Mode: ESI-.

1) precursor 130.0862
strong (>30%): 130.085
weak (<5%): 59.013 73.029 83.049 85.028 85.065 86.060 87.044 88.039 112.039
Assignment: Composition C6H12NO2-; not identified further. (p = 1.00).
Peaks:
- 130.085 = precursor
- 88.039 = C3H6NO2- (C3H6 lost)
- 87.044 = C4H7O2- (C2H5N lost)
- 86.060 = C4H8NO- (C2H4O lost)
- 85.065 = C5H9O- (CH3NO lost)
- 85.028 = C4H5O2- (C2H7N lost)
- 83.049 = C5H7O- (CH5NO lost)
- 73.029 = C3H5O2- (C3H7N lost)
- 59.013 = C2H3O2- (C4H9N lost)

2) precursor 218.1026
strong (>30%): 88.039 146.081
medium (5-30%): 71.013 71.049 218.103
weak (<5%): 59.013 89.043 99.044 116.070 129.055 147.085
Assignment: pantothenic acid, C9H17NO5, [M-H]-, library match (level 2). SMILES CC(C)(CO)C(O)C(=O)NCCC(=O)O.
Peaks:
- 218.103 = precursor
- 146.081 = C6H12NO3- (*NC(=O)C(O)C(C)(C)CO)
- 129.055 = C6H9O3- (*C(=O)C(O)C(C)(C)CO)
- 116.070 = C5H10NO2-
- 99.044 = C5H7O2-
- 88.039 = C3H6NO2-
- 71.049 = C4H7O- (*C(C)(C)CO)
- 71.013 = C3H3O2-
- 59.013 = C2H3O2- acetate or sugar cross-ring ion

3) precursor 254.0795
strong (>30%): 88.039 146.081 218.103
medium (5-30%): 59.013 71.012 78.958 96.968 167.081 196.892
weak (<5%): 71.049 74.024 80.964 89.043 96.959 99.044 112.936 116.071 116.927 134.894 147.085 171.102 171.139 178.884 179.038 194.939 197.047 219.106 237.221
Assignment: C9H17NO5, seen as [M+Cl]-; assigned to pantothenic acid, CC(C)(CO)C(O)C(=O)NCCC(=O)O. Likely class: Organooxygen compounds. (p = 0.94).
Peaks:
- 146.081 = C6H12NO3- (*NC(=O)C(O)C(C)(C)CO)
- 96.968 = CH2ClO3-
- 88.039 = C3H6NO2-
- 78.958 = CClO2-
- 71.049 = C4H7O- (*C(C)(C)CO)
- 71.012 = C3H3O2-
- 59.013 = C2H3O2- acetate or sugar cross-ring ion
Possible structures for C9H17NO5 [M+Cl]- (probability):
- 0.94 pantothenic acid, CC(C)(CO)C(O)C(=O)NCCC(=O)O
- 0.06 something else

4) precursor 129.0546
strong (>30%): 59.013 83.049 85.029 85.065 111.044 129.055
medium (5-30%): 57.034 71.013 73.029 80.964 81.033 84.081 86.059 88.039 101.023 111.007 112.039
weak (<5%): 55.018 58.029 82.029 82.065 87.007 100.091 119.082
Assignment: Composition C6H9O3-; not identified further. (p = 0.91).
Peaks:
- 129.055 = precursor
- 111.044 = C6H7O2- (H2O lost)
- 101.023 = C4H5O3- (C2H4 lost)
- 87.007 = C3H3O3- (C3H6 lost)
- 85.065 = C5H9O- (CO2 lost)
- 85.029 = C4H5O2- (C2H4O lost)
- 83.049 = C5H7O- (CH2O2 lost)
- 81.033 = C5H5O- (CH4O2 lost)
- 73.029 = C3H5O2- (C3H4O lost)
- 71.013 = C3H3O2- (C3H6O lost)
- 59.013 = C2H3O2- (C4H6O lost)
- 57.034 = C3H5O- (C3H4O2 lost)
- 55.018 = C3H3O- (C3H6O2 lost)

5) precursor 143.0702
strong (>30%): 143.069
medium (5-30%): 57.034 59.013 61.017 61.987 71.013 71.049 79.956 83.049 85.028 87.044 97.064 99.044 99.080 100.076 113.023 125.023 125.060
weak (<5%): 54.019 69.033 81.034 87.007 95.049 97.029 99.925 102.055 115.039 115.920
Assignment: Composition C7H11O3-; not identified further. (p = 1.00).
Peaks:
- 143.069 = precursor
- 125.060 = C7H9O2- (H2O lost)
- 115.039 = C5H7O3- (C2H4 lost)
- 113.023 = C5H5O3- (C2H6 lost)
- 99.080 = C6H11O- (CO2 lost)
- 99.044 = C5H7O2- (C2H4O lost)
- 97.064 = C6H9O- (CH2O2 lost)
- 97.029 = C5H5O2- (C2H6O lost)
- 95.049 = C6H7O- (CH4O2 lost)
- 87.044 = C4H7O2- (C3H4O lost)
- 87.007 = C3H3O3- (C4H8 lost)
- 85.028 = C4H5O2- (C3H6O lost)
- 83.049 = C5H7O- (C2H4O2 lost)
- 81.034 = C5H5O- (C2H6O2 lost)
- 71.049 = C4H7O- (C3H4O2 lost)
- 71.013 = C3H3O2- (C4H8O lost)
- 69.033 = C4H5O- (C3H6O2 lost)
- 59.013 = C2H3O2- (C5H8O lost)
- 57.034 = C3H5O- (C4H6O2 lost)

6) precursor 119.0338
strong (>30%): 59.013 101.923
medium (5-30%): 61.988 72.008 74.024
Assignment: Composition C4H7O4-; not identified further. (p = 0.92).
Peaks:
- 59.013 = C2H3O2- (C2H4O2 lost)

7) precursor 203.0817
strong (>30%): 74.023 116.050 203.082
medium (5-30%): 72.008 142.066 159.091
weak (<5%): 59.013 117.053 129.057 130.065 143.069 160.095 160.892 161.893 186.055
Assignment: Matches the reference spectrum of Tryptophan. Formula C11H12N2O2, ion [M-H]-, structure c1ccc2[nH]cc(CC(N)C(=O)O)c2c1.
Peaks:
- 203.082 = precursor
- 186.055 = C11H8NO2- (NH3 lost)
- 159.091 = C10H11N2- (CO2 lost)
- 142.066 = C10H8N- (CH3NO2 lost)
- 130.065 = C9H8N- (*Cc1c[nH]c2ccccc12)
- 116.050 = C8H6N- (*c1c[nH]c2ccccc12)
- 74.023 = C2H4NO2- glycinate
- 72.008 = C2H2NO2-

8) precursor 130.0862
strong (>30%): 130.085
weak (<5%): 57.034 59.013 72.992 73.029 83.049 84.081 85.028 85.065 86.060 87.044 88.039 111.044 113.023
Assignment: Composition C6H12NO2-; not identified further. (p = 1.00).
Peaks:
- 130.085 = precursor
- 88.039 = C3H6NO2- (C3H6 lost)
- 87.044 = C4H7O2- (C2H5N lost)
- 86.060 = C4H8NO- (C2H4O lost)
- 85.065 = C5H9O- (CH3NO lost)
- 85.028 = C4H5O2- (C2H7N lost)
- 84.081 = C5H10N- (CH2O2 lost)
- 83.049 = C5H7O- (CH5NO lost)
- 73.029 = C3H5O2- (C3H7N lost)
- 59.013 = C2H3O2- (C4H9N lost)
- 57.034 = C3H5O- (C3H7NO lost)

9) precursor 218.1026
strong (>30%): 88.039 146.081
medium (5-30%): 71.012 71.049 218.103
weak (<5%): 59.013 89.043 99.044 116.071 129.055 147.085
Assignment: [M-H]- of pantothenic acid (C9H17NO5); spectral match. CC(C)(CO)C(O)C(=O)NCCC(=O)O Co-elutes with scan 3, which gives this ion as a fragment: possibly formed in the source.
Peaks:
- 218.103 = precursor
- 146.081 = C6H12NO3- (*NC(=O)C(O)C(C)(C)CO)
- 129.055 = C6H9O3- (*C(=O)C(O)C(C)(C)CO)
- 116.071 = C5H10NO2-
- 99.044 = C5H7O2-
- 88.039 = C3H6NO2-
- 71.049 = C4H7O- (*C(C)(C)CO)
- 71.012 = C3H3O2-
- 59.013 = C2H3O2- acetate or sugar cross-ring ion

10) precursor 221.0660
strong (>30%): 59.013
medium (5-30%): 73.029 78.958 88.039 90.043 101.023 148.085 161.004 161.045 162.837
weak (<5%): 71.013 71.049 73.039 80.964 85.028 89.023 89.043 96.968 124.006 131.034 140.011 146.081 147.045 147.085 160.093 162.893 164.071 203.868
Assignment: Composition C8H13O7-; not identified further. (p = 0.99).
Peaks:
- 101.023 = C4H5O3-
- 73.029 = C3H5O2-
- 71.013 = C3H3O2-
- 59.013 = C2H3O2-

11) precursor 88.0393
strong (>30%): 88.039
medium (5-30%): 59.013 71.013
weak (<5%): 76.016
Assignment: Likely formula C3H7NO2 ([M-H]-, ion C3H6NO2-). (p = 0.98).
Peaks:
- 88.039 = precursor
- 71.013 = C3H3O2- (NH3 lost)
- 59.013 = C2H3O2- (CH3N lost)
Possible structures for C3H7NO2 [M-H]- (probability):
- 0.16 Alanine, CC(N)C(=O)O
- 0.13 beta-Alanine, NCCC(=O)O
- 0.71 something else

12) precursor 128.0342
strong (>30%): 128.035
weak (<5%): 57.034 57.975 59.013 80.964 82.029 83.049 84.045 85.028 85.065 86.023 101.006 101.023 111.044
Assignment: Composition C5H6NO3-; not identified further. (p = 1.00).
Peaks:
- 128.035 = precursor
- 101.023 = C4H5O3- (HCN lost)
- 86.023 = C3H4NO2- (C2H2O lost)
- 85.028 = C4H5O2- (HNCO lost)
- 84.045 = C4H6NO- (CO2 lost)
- 82.029 = C4H4NO- (CH2O2 lost)
- 59.013 = C2H3O2- (C3H3NO lost)
- 57.034 = C3H5O- (C2HNO2 lost)

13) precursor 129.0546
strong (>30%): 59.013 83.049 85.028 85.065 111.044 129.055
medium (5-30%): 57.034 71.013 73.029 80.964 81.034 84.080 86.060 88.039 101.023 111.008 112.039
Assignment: Composition C6H9O3-; not identified further. (p = 0.91).
Peaks:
- 129.055 = precursor
- 111.044 = C6H7O2- (H2O lost)
- 101.023 = C4H5O3- (C2H4 lost)
- 85.065 = C5H9O- (CO2 lost)
- 85.028 = C4H5O2- (C2H4O lost)
- 83.049 = C5H7O- (CH2O2 lost)
- 81.034 = C5H5O- (CH4O2 lost)
- 73.029 = C3H5O2- (C3H4O lost)
- 71.013 = C3H3O2- (C3H6O lost)
- 59.013 = C2H3O2- (C4H6O lost)
- 57.034 = C3H5O- (C3H4O2 lost)

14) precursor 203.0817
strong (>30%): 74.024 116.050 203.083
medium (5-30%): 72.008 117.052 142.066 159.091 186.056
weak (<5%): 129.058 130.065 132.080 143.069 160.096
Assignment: Putatively Tryptophan (C11H12N2O2, [M-H]-): c1cccc2[nH]cc(CC(N)C(=O)O)c12.
Peaks:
- 203.083 = precursor
- 159.091 = C10H11N2- (CO2 lost)
- 132.080 = C9H10N- (C2HNO2 lost)
- 130.065 = C9H8N- (*Cc1c[nH]c2ccccc12)
- 116.050 = C8H6N- (*c1c[nH]c2ccccc12)
- 74.024 = C2H4NO2- glycinate
- 72.008 = C2H2NO2-

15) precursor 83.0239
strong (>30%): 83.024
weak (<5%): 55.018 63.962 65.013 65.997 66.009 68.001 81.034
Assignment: Likely formula C3H4N2O ([M-H]-, ion C3H3N2O-). (p = 0.91).
Peaks:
- 83.024 = precursor
- 68.001 = C2N2O-•
- 65.997 = C3NO- (NH3 lost)
- 65.013 = C3HN2- (H2O lost)
Possible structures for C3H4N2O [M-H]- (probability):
- 0.26 1,3-Dihydroimidazol-2-one, O=c1[nH]cc[nH]1
- 0.15 1,2-dihydropyrazol-3-one, O=c1cc[nH][nH]1
- 0.04 2,3-diaminocycloprop-2-en-1-one, Nc1c(N)c1=O
- 0.03 OC1C=NN=C1 (in silico)
- 0.52 something else

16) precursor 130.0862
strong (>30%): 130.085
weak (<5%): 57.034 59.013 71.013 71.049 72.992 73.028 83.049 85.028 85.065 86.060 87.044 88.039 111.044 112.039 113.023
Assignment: Composition C6H12NO2-; not identified further. (p = 1.00).
Peaks:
- 130.085 = precursor
- 88.039 = C3H6NO2- (C3H6 lost)
- 87.044 = C4H7O2- (C2H5N lost)
- 86.060 = C4H8NO- (C2H4O lost)
- 85.065 = C5H9O- (CH3NO lost)
- 85.028 = C4H5O2- (C2H7N lost)
- 83.049 = C5H7O- (CH5NO lost)
- 73.028 = C3H5O2- (C3H7N lost)
- 71.049 = C4H7O- (C2H5NO lost)
- 71.013 = C3H3O2- (C3H9N lost)
- 59.013 = C2H3O2- (C4H9N lost)
- 57.034 = C3H5O- (C3H7NO lost)

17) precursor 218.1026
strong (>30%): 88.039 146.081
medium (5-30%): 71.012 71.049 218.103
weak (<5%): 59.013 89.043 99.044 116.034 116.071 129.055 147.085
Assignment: Neutral formula C9H17NO5 ([M-H]-); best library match pantothenic acid, SMILES C(O)(C(=O)NCCC(=O)O)C(C)(C)CO.
Peaks:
- 218.103 = precursor
- 146.081 = C6H12NO3- (*NC(=O)C(O)C(C)(C)CO)
- 129.055 = C6H9O3- (*C(=O)C(O)C(C)(C)CO)
- 116.071 = C5H10NO2-
- 99.044 = C5H7O2-
- 88.039 = C3H6NO2-
- 71.049 = C4H7O- (*C(C)(C)CO)
- 71.012 = C3H3O2-
- 59.013 = C2H3O2- acetate or sugar cross-ring ion

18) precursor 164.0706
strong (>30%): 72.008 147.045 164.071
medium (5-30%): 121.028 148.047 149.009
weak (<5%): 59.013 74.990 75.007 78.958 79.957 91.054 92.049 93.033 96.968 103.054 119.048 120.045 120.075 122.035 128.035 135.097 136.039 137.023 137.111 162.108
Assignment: Level 3: C9H11NO2 | [M-H]- | Phenylalanine or isomer | NC(Cc1ccccc1)C(=O)O.
Peaks:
- 164.071 = precursor
- 147.045 = C9H7O2- (NH3 lost)
- 121.028 = C7H5O2- (C2H5N lost)
- 119.048 = C8H7O- (CH3NO lost)
- 72.008 = C2H2NO2- (C7H8 lost)

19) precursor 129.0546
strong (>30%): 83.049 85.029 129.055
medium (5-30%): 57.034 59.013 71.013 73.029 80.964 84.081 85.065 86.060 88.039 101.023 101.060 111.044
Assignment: Composition C6H9O3-; not identified further. (p = 0.91).
Peaks:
- 129.055 = precursor
- 111.044 = C6H7O2- (H2O lost)
- 101.060 = C5H9O2- (CO lost)
- 101.023 = C4H5O3- (C2H4 lost)
- 85.065 = C5H9O- (CO2 lost)
- 85.029 = C4H5O2- (C2H4O lost)
- 83.049 = C5H7O- (CH2O2 lost)
- 73.029 = C3H5O2- (C3H4O lost)
- 71.013 = C3H3O2- (C3H6O lost)
- 59.013 = C2H3O2- (C4H6O lost)
- 57.034 = C3H5O- (C3H4O2 lost)

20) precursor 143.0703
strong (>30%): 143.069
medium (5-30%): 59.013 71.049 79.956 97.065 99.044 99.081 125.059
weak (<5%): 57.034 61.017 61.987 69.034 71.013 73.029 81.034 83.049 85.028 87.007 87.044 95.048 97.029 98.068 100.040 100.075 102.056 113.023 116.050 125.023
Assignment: Composition C7H11O3-; not identified further. (p = 1.00).
Peaks:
- 143.069 = precursor
- 125.059 = C7H9O2- (H2O lost)
- 113.023 = C5H5O3- (C2H6 lost)
- 99.081 = C6H11O- (CO2 lost)
- 99.044 = C5H7O2- (C2H4O lost)
- 97.065 = C6H9O- (CH2O2 lost)
- 97.029 = C5H5O2- (C2H6O lost)
- 95.048 = C6H7O- (CH4O2 lost)
- 87.044 = C4H7O2- (C3H4O lost)
- 87.007 = C3H3O3- (C4H8 lost)
- 85.028 = C4H5O2- (C3H6O lost)
- 83.049 = C5H7O- (C2H4O2 lost)
- 81.034 = C5H5O- (C2H6O2 lost)
- 73.029 = C3H5O2- (C4H6O lost)
- 71.049 = C4H7O- (C3H4O2 lost)
- 71.013 = C3H3O2- (C4H8O lost)
- 69.034 = C4H5O- (C3H6O2 lost)
- 59.013 = C2H3O2- (C5H8O lost)
- 57.034 = C3H5O- (C4H6O2 lost)

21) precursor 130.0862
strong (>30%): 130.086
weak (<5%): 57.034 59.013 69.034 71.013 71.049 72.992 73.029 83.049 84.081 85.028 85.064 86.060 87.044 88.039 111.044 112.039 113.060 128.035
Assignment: Composition C6H12NO2-; not identified further. (p = 1.00).
Peaks:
- 130.086 = precursor
- 113.060 = C6H9O2- (NH3 lost)
- 88.039 = C3H6NO2- (C3H6 lost)
- 87.044 = C4H7O2- (C2H5N lost)
- 86.060 = C4H8NO- (C2H4O lost)
- 85.064 = C5H9O- (CH3NO lost)
- 85.028 = C4H5O2- (C2H7N lost)
- 84.081 = C5H10N- (CH2O2 lost)
- 83.049 = C5H7O- (CH5NO lost)
- 73.029 = C3H5O2- (C3H7N lost)
- 71.049 = C4H7O- (C2H5NO lost)
- 71.013 = C3H3O2- (C3H9N lost)
- 69.034 = C4H5O- (C2H7NO lost)
- 59.013 = C2H3O2- (C4H9N lost)
- 57.034 = C3H5O- (C3H7NO lost)

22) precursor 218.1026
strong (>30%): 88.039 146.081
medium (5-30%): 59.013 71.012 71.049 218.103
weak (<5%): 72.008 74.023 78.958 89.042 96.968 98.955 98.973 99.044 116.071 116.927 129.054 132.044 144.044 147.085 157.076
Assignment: Putatively pantothenic acid (C9H17NO5, [M-H]-): CC(C)(CO)C(O)C(=O)NCCC(=O)O.
Peaks:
- 218.103 = precursor
- 146.081 = C6H12NO3- (*NC(=O)C(O)C(C)(C)CO)
- 129.054 = C6H9O3- (*C(=O)C(O)C(C)(C)CO)
- 116.071 = C5H10NO2-
- 99.044 = C5H7O2-
- 88.039 = C3H6NO2-
- 72.008 = C2H2NO2-
- 71.049 = C4H7O- (*C(C)(C)CO)
- 71.012 = C3H3O2-
- 59.013 = C2H3O2- acetate or sugar cross-ring ion

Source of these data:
Species named by the depositors: Rattus norvegicus
Acquired on: Thermo Q Exactive HF-X Orbitrap
Sample: method: negative ion mode, reversed phase HSS T3; material: Rat H9C2 cell line; chromatography: Reversed phase; ACQUITY UPLC HSS T3 (100 x 2.1mm,1.8um)
Dataset: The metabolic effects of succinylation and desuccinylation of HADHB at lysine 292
